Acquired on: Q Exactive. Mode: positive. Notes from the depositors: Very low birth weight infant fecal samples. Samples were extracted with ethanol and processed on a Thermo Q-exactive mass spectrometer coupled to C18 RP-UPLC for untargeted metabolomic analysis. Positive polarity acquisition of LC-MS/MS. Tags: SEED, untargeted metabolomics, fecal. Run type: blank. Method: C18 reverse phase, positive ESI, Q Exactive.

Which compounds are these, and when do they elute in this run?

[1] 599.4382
(57.0341 44) [C3H5O+]; (59.0496 1000) [C3H7O+]; (117.0910 250) [C6H13O2+]; (175.1331 102) [C9H19O3+]
[2] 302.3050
(55.0548 11) [C4H7+]; (57.0704 28) [C4H9+]; (70.0653 26); (71.0860 8) [C5H11+]; (80.9481 7); (81.0701 12) [C6H9+]; (83.0492 40) [C5H7O+]; (84.0080 8); (84.0446 24); (88.0758 60); (89.0234 11); (89.0598 15); (90.0631 7); (90.9766 12); (106.0862 52); (107.0853 9) [C8H11+]; (123.1168 108) [C9H15+]; (125.0959 9) [C8H13O+]; (133.0857 9); (284.1747 8); (284.2941 47) [C18H38NO+ (H2O lost)]; (302.3046 1000) [precursor]
[3] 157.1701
(58.0656 665) [C3H8N+ (C6H13N lost)]; (97.0076 103); (106.9920 175); (115.9641 53); (125.0025 318); (140.1433 795) [C9H18N+ (NH3 lost)]; (141.1468 79); (157.1700 1000) [precursor]
[4] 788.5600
(59.0496 637) [C3H7O+]; (86.0967 92) [C5H12N+]; (115.0754 165) [C6H11O2+]; (117.0913 242) [C6H13O2+]; (175.1334 54) [C9H19O3+]; (184.0734 1000) [C5H15NO4P+]
[5] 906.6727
(59.0496 1000) [C3H7O+]; (115.0753 47) [C6H11O2+]; (117.0910 335) [C6H13O2+]; (175.1339 76) [C9H19O3+]; (264.2684 200) [C18H34N+]; (733.6428 47)

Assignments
1 (599.4382): Neutral formula C30H62O11 ([M+H]+); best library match PPG (10), SMILES CC(O)COC(C)COC(C)COC(C)COC(C)COC(C)COC(C)COC(C)COC(C)COC(C)CO. Belongs to Organic oxygen compounds / Organooxygen compounds. It comes off at 3.5 min.
2 (302.3050): The ion is C18H40NO2+. It comes off at 3.7 min.
3 (157.1701): The ion is C9H21N2+. Estimated probability 0.98. It comes off at 0.3 min.
Ranked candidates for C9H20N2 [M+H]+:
- 4-Amino-2,2,6,6-tetramethylpyridine, CC1(C)CC(N)CC(C)(C)N1: 0.13
- something else: 0.87
4 (788.5600): [M+H]+ of PC O-38:8, C46H78NO7P (rule-based lipid annotation). Sum composition; the individual chains are not resolved. It comes off at 4.2 min.
5 (906.6727): The ion is C45H96NO16+. Class: Organooxygen compounds. Estimated probability 0.96. It comes off at 4.4 min.
